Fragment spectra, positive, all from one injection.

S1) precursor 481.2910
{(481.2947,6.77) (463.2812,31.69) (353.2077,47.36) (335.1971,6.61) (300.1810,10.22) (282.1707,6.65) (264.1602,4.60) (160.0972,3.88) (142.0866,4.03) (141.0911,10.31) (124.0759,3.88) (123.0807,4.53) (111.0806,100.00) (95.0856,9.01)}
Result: Peaks explained: 353.2077 C18H29N2O5+, 111.0806 C7H11O+. Composition C25H41N2O7+; not identified further. RT = 8.9 min

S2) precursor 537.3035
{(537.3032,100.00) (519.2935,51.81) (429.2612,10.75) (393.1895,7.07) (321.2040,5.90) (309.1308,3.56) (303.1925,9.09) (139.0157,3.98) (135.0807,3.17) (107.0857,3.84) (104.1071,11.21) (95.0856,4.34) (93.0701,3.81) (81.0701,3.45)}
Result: C27H46NaO9+; most likely C27H46O9 as [M+Na]+. No structure assigned. RT = 9.5 min

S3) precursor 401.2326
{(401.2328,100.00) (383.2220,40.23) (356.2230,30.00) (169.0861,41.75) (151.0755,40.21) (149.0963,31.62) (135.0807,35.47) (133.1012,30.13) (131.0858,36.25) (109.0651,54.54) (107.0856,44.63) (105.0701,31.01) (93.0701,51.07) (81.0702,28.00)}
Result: Assigned ions: 109.0651 C7H9O+, 107.0856 C8H11+, 93.0701 C7H9+. Composition C24H33O5+; not identified further. RT = 8.9 min

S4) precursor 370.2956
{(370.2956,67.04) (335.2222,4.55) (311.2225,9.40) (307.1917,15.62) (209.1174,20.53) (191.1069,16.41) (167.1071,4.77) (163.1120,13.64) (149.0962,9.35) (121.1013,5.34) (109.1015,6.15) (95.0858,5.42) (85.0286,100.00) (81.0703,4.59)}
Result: Assigned ions: 311.2225 C18H31O4+, 191.1069 C12H15O2+, 163.1120 C11H15O+, 149.0962 C10H13O+, 109.1015 C8H13+, 85.0286 C4H5O2+. Level 3: CAR 14:1 | C21H39NO4 | [M+H]+. Double-bond position and branching are not determined. RT = 9.4 min

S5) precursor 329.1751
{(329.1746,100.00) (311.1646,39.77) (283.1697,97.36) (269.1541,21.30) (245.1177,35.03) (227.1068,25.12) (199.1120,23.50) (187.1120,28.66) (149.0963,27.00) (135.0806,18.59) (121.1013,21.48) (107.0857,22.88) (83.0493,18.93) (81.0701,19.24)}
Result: Peaks explained: 311.1646 C20H23O3+, 283.1697 C19H23O2+. Composition C20H25O4+; not identified further. RT = 9.6 min

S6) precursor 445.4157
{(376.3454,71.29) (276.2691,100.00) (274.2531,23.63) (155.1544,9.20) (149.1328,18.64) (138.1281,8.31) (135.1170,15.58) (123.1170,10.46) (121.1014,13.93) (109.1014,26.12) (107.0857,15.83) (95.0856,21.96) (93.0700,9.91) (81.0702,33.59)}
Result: Composition C29H53N2O+; not identified further. RT = 8.2 min

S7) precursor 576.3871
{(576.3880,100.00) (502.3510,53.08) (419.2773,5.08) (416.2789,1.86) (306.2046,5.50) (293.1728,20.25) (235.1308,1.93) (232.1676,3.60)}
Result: C31H55NNaO7+; most likely C31H55NO7 as [M+Na]+. No structure assigned. RT = 7.9 min.
Possible structures for C31H55NO7 [M+Na]+ (probability): CCC(=O)OC(CC(OC)C(C)CCC(OC(=O)C1CCCC1)C(C)C(OC)C(C)C=CN(C)C=O)C(C)C, p=6% | CCC(=O)OC(CC(OC)C(C)CCC(OC(=O)C(C)C)C(C)C(OC)C(C)C=CN1CCCC1=O)C(C)C, p=4% | something else, p=90%

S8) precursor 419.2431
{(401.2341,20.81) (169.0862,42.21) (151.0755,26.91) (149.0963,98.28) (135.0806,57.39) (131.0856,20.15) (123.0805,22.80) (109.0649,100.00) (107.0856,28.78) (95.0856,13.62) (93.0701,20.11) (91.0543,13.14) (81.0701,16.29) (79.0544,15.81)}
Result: Composition C24H35O6+; not identified further. RT = 8.9 min

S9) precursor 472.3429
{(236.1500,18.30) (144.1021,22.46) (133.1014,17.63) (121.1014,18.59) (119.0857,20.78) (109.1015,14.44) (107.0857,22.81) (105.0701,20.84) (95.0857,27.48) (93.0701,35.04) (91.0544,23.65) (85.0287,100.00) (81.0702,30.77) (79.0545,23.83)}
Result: Composition C29H46NO4+; not identified further. RT = 9.8 min

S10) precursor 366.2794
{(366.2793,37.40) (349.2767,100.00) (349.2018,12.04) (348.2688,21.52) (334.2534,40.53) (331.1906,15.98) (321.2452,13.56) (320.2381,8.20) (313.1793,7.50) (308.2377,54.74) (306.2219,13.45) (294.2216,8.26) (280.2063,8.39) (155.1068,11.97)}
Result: C25H36NO+; most likely C25H35NO as [M+H]+. No structure assigned. RT = 8.7 min.
Possible structures for C25H35NO [M+H]+ (probability): CC1=C2CC34CCC(C)C2(CC1)C3(C)CC#CCC1CCCC12C[N+]2([O-])C4 (in silico), p=13% | something else, p=87%

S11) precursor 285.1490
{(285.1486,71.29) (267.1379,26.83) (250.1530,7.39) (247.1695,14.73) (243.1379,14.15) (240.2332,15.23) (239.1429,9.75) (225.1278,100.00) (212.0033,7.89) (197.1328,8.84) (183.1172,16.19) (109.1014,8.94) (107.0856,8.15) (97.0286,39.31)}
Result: Fragment formulas: 267.1379 C18H19O2+, 225.1278 C16H17O+, 97.0286 C5H5O2+. Composition C18H21O3+; not identified further. RT = 8.5 min

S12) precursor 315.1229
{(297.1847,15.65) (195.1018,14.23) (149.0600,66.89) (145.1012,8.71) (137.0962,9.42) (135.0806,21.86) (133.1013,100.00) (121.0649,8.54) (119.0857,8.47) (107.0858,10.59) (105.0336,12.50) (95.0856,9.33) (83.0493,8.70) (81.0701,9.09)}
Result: C18H19O5+; most likely C18H18O5 as [M+H]+. No structure assigned. RT = 9.9 min.
Possible structures for C18H18O5 [M+H]+ (probability): Diethylene glycol dibenzoate, O=C(OCCOCCOC(=O)c1ccccc1)c1ccccc1, p=10% | something else, p=90%

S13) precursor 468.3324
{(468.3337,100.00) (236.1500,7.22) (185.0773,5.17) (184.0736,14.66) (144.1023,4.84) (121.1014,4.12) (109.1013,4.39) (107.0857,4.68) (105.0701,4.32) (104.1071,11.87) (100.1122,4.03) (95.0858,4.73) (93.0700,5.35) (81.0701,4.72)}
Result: [M+H]+ of LDGTS 16:3, C26H45NO6 (rule-based lipid annotation). RT = 9.3 min

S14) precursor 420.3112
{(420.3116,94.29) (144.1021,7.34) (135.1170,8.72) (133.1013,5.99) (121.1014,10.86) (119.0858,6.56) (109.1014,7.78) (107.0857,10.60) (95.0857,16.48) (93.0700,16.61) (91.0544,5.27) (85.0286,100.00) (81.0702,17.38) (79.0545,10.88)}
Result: Assigned ions: 85.0286 C4H5O2+, 81.0702 C6H9+. Composition C25H42NO4+; not identified further. Likely class: Fatty Acyls. RT = 9.4 min

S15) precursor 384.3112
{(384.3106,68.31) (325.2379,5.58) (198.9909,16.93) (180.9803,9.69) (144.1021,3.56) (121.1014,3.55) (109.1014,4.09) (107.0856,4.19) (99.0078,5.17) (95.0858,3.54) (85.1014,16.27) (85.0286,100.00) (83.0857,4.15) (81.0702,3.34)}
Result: [M+H]+ of CAR 15:1, C22H41NO4 (rule-based lipid annotation). Double-bond position and branching are not determined. RT = 9.6 min

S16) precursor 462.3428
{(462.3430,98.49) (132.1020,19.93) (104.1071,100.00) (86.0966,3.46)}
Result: Composition C24H48NO7+; not identified further. RT = 9.6 min

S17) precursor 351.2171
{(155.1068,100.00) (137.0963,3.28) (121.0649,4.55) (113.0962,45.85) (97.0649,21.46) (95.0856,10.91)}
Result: Composition C20H31O5+; not identified further. RT = 8.4 min

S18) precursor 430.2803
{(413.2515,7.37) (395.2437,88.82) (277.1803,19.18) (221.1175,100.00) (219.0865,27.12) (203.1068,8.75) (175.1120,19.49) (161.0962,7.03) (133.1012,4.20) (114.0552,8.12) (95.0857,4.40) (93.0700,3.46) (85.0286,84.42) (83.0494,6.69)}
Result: Composition C22H40NO7+; not identified further. RT = 8.6 min

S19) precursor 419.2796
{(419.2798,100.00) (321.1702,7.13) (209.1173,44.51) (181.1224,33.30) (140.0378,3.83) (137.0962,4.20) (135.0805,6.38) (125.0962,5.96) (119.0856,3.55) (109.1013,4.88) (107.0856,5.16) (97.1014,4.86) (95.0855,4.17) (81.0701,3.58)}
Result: Composition C25H39O5+; not identified further. RT = 9.9 min

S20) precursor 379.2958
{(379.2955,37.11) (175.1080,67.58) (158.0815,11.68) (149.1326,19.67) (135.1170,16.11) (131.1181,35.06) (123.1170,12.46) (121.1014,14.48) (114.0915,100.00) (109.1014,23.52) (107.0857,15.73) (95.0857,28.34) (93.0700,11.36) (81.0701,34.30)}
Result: C22H39N2O3+; most likely C22H38N2O3 as [M+H]+. No structure assigned. RT = 8.1 min

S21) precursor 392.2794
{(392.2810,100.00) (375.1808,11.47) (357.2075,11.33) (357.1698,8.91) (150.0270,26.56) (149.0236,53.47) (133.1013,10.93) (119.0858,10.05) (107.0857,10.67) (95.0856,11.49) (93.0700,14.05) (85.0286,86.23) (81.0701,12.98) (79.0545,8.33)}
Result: Composition C23H38NO4+; not identified further. RT = 8.8 min

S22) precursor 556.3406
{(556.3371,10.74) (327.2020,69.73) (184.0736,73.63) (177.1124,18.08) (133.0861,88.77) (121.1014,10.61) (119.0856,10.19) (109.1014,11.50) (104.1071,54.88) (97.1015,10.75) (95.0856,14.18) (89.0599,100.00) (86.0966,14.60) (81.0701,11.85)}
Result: Fragment formulas: 184.0736 C5H15NO4P+, 104.1071 C5H14NO+, 86.0966 C5H12N+. LPC 21:5, C29H50NO7P, [M+H]+; lysophosphatidylcholine by its class-specific fragments. RT = 9.8 min

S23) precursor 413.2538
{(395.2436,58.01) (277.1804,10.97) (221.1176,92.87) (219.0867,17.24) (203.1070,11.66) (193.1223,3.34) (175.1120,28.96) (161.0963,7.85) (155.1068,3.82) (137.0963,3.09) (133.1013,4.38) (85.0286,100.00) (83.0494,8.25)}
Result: Best ion formula, uncertain: C22H37O7+. RT = 8.6 min

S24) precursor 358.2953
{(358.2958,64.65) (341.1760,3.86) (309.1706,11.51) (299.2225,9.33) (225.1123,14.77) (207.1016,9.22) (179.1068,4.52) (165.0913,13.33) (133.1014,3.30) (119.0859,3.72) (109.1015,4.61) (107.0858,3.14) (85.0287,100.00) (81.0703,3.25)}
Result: [M+H]+ of CAR 13:0, C20H39NO4 (rule-based lipid annotation). RT = 9.2 min

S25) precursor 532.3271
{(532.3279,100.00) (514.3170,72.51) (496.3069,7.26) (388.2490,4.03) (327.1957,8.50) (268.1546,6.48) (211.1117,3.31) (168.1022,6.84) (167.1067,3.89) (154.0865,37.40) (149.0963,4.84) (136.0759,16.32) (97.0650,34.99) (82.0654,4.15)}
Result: C30H46NO7+; most likely C30H45NO7 as [M+H]+. No structure assigned. RT = 8.9 min

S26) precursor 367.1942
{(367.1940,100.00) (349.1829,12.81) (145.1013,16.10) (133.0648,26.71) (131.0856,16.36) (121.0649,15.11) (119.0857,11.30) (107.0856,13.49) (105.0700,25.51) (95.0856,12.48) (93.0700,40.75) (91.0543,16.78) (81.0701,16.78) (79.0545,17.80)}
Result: Fragment formulas: 133.0648 C9H9O+, 93.0700 C7H9+. Precursor ion composition C20H31O4S+; no structure assigned. RT = 9.0 min

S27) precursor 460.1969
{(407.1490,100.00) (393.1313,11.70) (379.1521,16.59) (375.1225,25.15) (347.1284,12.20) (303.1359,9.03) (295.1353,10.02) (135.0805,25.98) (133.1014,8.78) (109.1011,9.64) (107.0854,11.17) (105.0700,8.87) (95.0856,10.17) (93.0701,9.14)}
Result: Fragments: 407.1490 C24H23O6+, 375.1225 C23H19O5+, 347.1284 C22H19O4+, 135.0805 C9H11O+. C24H30NO8+; most likely C24H26O8 as [M+NH4]+. No structure assigned. RT = 9.0 min

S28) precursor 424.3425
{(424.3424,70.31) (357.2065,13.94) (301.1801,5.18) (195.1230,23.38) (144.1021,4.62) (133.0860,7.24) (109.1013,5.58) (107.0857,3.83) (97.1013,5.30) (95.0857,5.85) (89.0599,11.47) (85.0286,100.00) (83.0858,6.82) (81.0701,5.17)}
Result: Composition C25H46NO4+; not identified further. RT = 9.8 min

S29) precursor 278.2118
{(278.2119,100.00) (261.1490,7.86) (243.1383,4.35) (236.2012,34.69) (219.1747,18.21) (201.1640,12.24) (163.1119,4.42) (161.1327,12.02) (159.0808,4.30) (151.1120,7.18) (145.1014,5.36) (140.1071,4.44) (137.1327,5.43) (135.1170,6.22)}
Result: C17H28NO2+; most likely C17H27NO2 as [M+H]+. No structure assigned. RT = 7.9 min

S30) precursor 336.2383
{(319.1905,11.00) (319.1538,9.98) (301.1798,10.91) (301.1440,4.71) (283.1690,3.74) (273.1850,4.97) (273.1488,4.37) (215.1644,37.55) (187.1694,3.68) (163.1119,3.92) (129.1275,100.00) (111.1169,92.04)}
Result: Fragments: 215.1644 C12H23O3+, 129.1275 C8H17O+, 111.1169 C8H15+. C16H34NO6+; most likely C16H30O6 as [M+NH4]+. No structure assigned. RT = 8.1 min

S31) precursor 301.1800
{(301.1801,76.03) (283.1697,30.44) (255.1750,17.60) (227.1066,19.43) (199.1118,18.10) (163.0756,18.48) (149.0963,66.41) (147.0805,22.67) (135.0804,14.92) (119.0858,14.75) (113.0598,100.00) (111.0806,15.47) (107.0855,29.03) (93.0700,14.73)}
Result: Composition C19H25O3+; not identified further. RT = 9.3 min

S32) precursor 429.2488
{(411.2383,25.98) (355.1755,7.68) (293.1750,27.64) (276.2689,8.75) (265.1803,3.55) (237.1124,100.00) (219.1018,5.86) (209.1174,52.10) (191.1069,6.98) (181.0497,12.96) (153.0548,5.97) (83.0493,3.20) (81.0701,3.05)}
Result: Peaks explained: 411.2383 C22H35O7+, 355.1755 C18H27O7+, 293.1750 C17H25O4+, 237.1124 C13H17O4+, 209.1174 C12H17O3+, 181.0497 C9H9O4+. Composition C22H37O8+; not identified further. RT = 8.1 min

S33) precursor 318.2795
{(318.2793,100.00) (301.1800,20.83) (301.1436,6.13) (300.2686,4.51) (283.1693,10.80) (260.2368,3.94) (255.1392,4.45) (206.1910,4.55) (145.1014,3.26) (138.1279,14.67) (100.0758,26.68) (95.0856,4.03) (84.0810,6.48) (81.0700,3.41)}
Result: Composition C21H36NO+; not identified further. RT = 9.0 min

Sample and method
Source given for the study: Ocean Environmental Samples
MS platform: Q Exactive
Study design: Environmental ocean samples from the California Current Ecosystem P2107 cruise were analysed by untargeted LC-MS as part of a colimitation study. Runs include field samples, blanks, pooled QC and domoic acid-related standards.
Method: Q Exactive
Dataset: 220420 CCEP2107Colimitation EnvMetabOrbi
